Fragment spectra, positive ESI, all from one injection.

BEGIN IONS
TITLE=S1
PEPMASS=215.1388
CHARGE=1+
70.0652 100 C4H8N+ (loss of C6H11NO3)
70.0890 6
86.0969 54 C5H12N+ (loss of C5H7NO3)
86.1139 11
86.1228 6
91.0581 35
91.0677 13
108.1014 13
108.1101 6
118.0904 23
118.0990 9
123.0445 5 C7H7O2+ (loss of C3H12N2O)
133.9778 13
133.9925 6
172.1452 13
207.8203 22
207.8297 9
END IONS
C10H19N2O3+; most likely C10H18N2O3 as [M+H]+. No structure assigned. Class: Carboxylic acids and derivatives. Estimated probability 0.94. Eluted at 95 s.

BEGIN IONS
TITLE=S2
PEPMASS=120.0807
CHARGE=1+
51.0233 4 C4H3+ (loss of C4H7N)
65.0379 3
74.9271 8
77.0384 32 C6H5+ (loss of C2H5N)
77.0452 5
91.0536 27 C7H7+ (loss of CH3N)
91.0616 4
91.0716 5
93.0697 6 C7H9+ (loss of HCN)
95.0490 8
103.0540 100 C8H7+ (loss of NH3)
103.0820 5
105.9346 5
107.0851 4
113.8950 3
120.0803 60 C8H10N+ (precursor)
END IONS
Composition C8H10N+; not identified further. Estimated probability 1.00. Eluted at 88 s.

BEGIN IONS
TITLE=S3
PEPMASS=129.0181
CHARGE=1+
59.9314 8
68.9426 8
68.9972 100 C3HO2+ (loss of C2H4O2)
69.0206 5
69.0333 3
69.0514 5
90.9917 12
91.0002 5
111.0929 5
END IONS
Composition C5H5O4+; not identified further. Estimated probability 0.95. Eluted at 786 s.

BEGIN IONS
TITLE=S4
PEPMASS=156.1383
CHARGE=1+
55.0532 35 C4H7+ (loss of C5H11NO)
70.0647 100 C4H8N+ (loss of C5H10O)
72.0804 35 C4H10N+ (loss of C5H8O)
86.0964 39 C5H12N+ (loss of C4H6O)
93.0699 30 C7H9+ (loss of C2H9NO)
100.0763 58 C5H10NO+ (loss of C4H8)
114.9488 31
120.0825 35
121.0506 78
137.0332 36
144.0638 37
156.1385 39 C9H18NO+ (precursor)
END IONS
C9H18NO+; most likely C9H17NO as [M+H]+. No structure assigned. Estimated probability 0.90. Eluted at 99 s.
Chance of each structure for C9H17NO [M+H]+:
  2-(1-pyrrolidinyl)-3-pentanone, CCC(=O)C(C)N1CCCC1 21%
  N-non-7-en-4-ylidenehydroxylamine, CC=CCCC(CCC)=NO 9%
  4,4-diethyl-3,3-dimethylazetidin-2-one, CCC1(CC)NC(=O)C1(C)C 7%
  none of these 63%

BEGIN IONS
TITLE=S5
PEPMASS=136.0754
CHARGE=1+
50.9863 3
65.0382 7 C5H5+ (loss of C3H5NO)
77.0169 3
91.0535 100 C7H7+ (loss of CH3NO)
91.0624 28
91.0802 4
107.0522 9
119.0507 8
119.1018 3
119.1102 3
129.1059 8
136.0753 67 C8H10NO+ (precursor)
END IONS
Composition C8H10NO+; not identified further. Estimated probability 0.99. Eluted at 197 s.

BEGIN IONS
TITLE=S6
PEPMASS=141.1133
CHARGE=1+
71.0608 88 C3H7N2+ (loss of C3H6N2)
83.0590 57
85.0771 27
112.0874 100 C5H10N3+ (loss of CH3N)
112.0996 25
133.1561 30
141.1118 49 C6H13N4+ (precursor)
END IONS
Composition C6H13N4+; not identified further. Estimated probability 1.00. Eluted at 946 s.

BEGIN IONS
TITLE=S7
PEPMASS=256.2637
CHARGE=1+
57.0706 8 C4H9+ (loss of C12H25NO)
58.9972 6
85.1010 6 C6H13+ (loss of C10H21NO)
86.0591 6 C4H8NO+ (loss of C12H26)
88.0760 14 C4H10NO+ (loss of C12H24)
116.1065 8 C6H14NO+ (loss of C10H20)
121.0507 6
158.1537 5 C9H20NO+ (loss of C7H14)
172.1704 6 C10H22NO+ (loss of C6H12)
250.1935 5
256.2639 100 C16H34NO+ (precursor)
END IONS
C16H34NO+; most likely C16H33NO as [M+H]+. No structure assigned. Estimated probability 1.00. Eluted at 900 s.

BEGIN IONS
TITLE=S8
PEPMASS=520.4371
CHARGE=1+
57.0699 28 C4H9+
121.0667 13
135.0434 5 C8H7O2+
136.1195 16
149.0583 9
163.1124 11 C11H15O+
177.0548 100 C10H9O3+
177.0700 15 C14H9+
177.0836 10
233.1164 32 C14H17O3+
300.9146 8
360.0258 8
383.2859 6
416.0326 5
508.4426 9
520.4355 21 C32H58NO4+ (precursor)
END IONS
C32H58NO4+; most likely C32H54O4 as [M+NH4]+. No structure assigned. Estimated probability 0.93. Eluted at 971 s.

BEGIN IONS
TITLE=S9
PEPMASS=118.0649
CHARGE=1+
58.0659 8
59.0757 8
65.0386 6 C5H5+ (loss of C3H3N)
85.9454 5
90.0415 5
91.0541 77 C7H7+ (loss of HCN)
118.0659 100 C8H8N+ (precursor)
END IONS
Composition C8H8N+; not identified further. Class: Indoles and derivatives. Estimated probability 1.00. Eluted at 166 s.

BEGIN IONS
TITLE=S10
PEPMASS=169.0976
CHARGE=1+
70.0653 100 C4H8N+ (loss of C4H5NO2)
70.0748 16
70.0800 15
70.0879 10
70.0939 5
72.0450 28 C3H6NO+ (loss of C5H7NO)
110.0727 24
110.0895 7
141.0992 84
141.1238 15
141.1337 8
END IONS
C8H13N2O2+; most likely C8H12N2O2 as [M+H]+. No structure assigned. Estimated probability 0.92. Eluted at 81 s.
Chance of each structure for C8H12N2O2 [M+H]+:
  Cyclo(-Ala-Pro), CC1N=C(O)C2CCCN2C1=O 22%
  none of these 78%

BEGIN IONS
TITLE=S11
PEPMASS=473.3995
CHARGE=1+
56.0671 10
57.0707 75 C4H9+
57.0779 13
61.9452 7
82.8927 6
82.9006 5
97.1010 42 C7H13+
97.1198 8
101.8489 14
111.0375 9
112.9931 6
207.0798 29
207.1007 100 C12H15O3+
207.1188 19
207.1285 16
207.1438 7
207.1598 4
240.8997 4
249.0486 14
383.6682 5
417.3743 4 C28H49O2+ (loss of C3H4O)
435.4262 5
END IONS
[M+H]+ of C31H52O3: alpha-TOCHOPHERYL ACETATE, CC(=O)Oc1c(C)c(C)c2c(c1C)CCC(C)(CCCC(C)CCCC(C)CCCC(C)C)O2, or an isomer much like it. Estimated probability 0.95. Eluted at 1182 s.
Chance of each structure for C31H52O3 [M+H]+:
  alpha-TOCHOPHERYL ACETATE, CC(=O)Oc1c(C)c(C)c2c(c1C)CCC(C)(CCCC(C)CCCC(C)CCCC(C)C)O2 44%
  CC(=O)Oc1c(C)c(C)c(O)c(CC=C(C)CCCC(C)CCCC(C)CCCC(C)C)c1C (in silico) 4%
  none of these 52%

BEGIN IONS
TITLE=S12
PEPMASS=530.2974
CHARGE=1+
70.0655 23 C4H8N+
120.0805 8 C8H10N+
127.0864 11 C6H11N2O+
137.0711 5 C7H9N2O+
155.0808 14 C7H11N2O2+
229.1557 100 C11H21N2O3+
229.1818 10
229.2097 3
274.1565 7
302.1513 8
376.2230 15 C20H30N3O4+ (loss of C7H10N2O2)
399.2038 6
530.2993 24 C27H40N5O6+ (precursor)
END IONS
C27H40N5O6+; most likely C27H39N5O6 as [M+H]+. No structure assigned. Estimated probability 0.96. Eluted at 347 s.
Chance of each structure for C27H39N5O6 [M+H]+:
  CCC(C)C(NC(=O)C1CCCN1C(=O)C(Cc1ccccc1)NC(=O)C1CCCN1C(=O)CN)C(=O)O 49%
  CC(C)CC(NC(=O)C1CCCN1C(=O)C(Cc1ccccc1)NC(=O)C1CCCN1C(=O)CN)C(=O)O 21%
  none of these 30%

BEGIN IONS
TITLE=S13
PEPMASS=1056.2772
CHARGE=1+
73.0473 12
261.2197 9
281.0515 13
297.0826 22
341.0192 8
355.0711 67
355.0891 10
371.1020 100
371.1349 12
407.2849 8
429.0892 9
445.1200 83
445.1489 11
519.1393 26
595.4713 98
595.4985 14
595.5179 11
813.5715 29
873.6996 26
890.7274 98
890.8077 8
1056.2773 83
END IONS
Not annotated. Eluted at 1058 s.

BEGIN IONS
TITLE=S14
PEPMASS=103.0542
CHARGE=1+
51.0224 17 C4H3+ (loss of C4H4)
77.0386 100 C6H5+ (loss of C2H2)
77.0626 6
77.0705 3
85.9673 3
85.9748 3
91.0533 5
92.9607 7
95.0159 8
95.0484 26
95.0567 4
103.0541 53 C8H7+ (precursor)
END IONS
Composition C8H7+; not identified further. Estimated probability 1.00. Eluted at 89 s.

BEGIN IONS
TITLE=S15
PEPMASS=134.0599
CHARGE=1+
51.0239 3
65.0384 20 C5H5+ (loss of C3H3NO)
65.0490 4
67.0426 3
77.0393 19 C6H5+ (loss of C2H3NO)
78.0343 4
78.0466 13 C6H6+•
79.0544 100 C6H7+ (loss of C2HNO)
79.0797 5
79.0934 3
95.0502 18
95.0616 4
96.0433 4 C5H6NO+ (loss of C3H2)
106.0642 26 C7H8N+ (loss of CO)
134.0594 64 C8H8NO+ (precursor)
END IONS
Composition C8H8NO+; not identified further. Estimated probability 0.98. Eluted at 591 s.

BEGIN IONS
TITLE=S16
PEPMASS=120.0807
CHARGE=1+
51.0228 18 C4H3+ (loss of C4H7N)
60.9897 19
77.0379 33 C6H5+ (loss of C2H5N)
93.0696 33 C7H9+ (loss of HCN)
103.0539 100 C8H7+ (loss of NH3)
103.0633 17
118.0644 26
120.0804 75 C8H10N+ (precursor)
END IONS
Composition C8H10N+; not identified further. Estimated probability 1.00. Eluted at 183 s.

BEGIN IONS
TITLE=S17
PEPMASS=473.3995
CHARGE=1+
120.0096 7
120.0175 6
120.0244 3
154.0972 3
155.0885 5
165.0473 11
165.0911 24 C10H13O2+
165.1137 4
179.1887 8
179.1975 5
206.9733 4
207.1018 100 C12H15O3+
207.1272 16
207.1362 8
207.1585 5
359.4436 4
428.2503 3
END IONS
[M+H]+ of C31H52O3: alpha-TOCHOPHERYL ACETATE, CC(=O)Oc1c(C)c(C)c2c(c1C)CCC(C)(CCCC(C)CCCC(C)CCCC(C)C)O2, or an isomer much like it. Estimated probability 1.00. Eluted at 191 s.
Chance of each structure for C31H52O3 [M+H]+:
  alpha-TOCHOPHERYL ACETATE, CC(=O)Oc1c(C)c(C)c2c(c1C)CCC(C)(CCCC(C)CCCC(C)CCCC(C)C)O2 44%
  CC(=O)Oc1c(C)c(C)c2c(c1C)CCC(C)(CCCCC(C)CCCC(C)CCC(C)C)O2 5%
  CCCCCCCCCCCCCCCCC1(C)CCc2c(C)c(OC(C)=O)c(C)c(C)c2O1 4%
  Cc1c(C)c2c(c(C)c1CC(=O)O)CCC(C)(CCCC(C)CCCC(C)CCCC(C)C)O2 3%
  none of these 44%

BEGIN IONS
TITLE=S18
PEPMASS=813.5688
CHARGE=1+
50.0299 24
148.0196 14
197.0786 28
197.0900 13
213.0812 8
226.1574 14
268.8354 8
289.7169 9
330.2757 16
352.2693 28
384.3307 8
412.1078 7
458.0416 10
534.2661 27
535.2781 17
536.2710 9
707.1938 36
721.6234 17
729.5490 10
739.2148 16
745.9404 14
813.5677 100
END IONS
Not annotated. Eluted at 900 s.

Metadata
Organism: Bacillus subtilis
MS platform: 6545 Q-TOF LC/MS
Preparation in this study: Culture extracts analysed by LC-MS/MS on an Agilent 6545 Q-TOF.
Strain: NCIB 3610
Title: Bacillus subtilis 3610 TTC induction preliminary results v1
Keywords: Bacillus, Tetrazolium salt, Antagonism, Antimicrobial induction
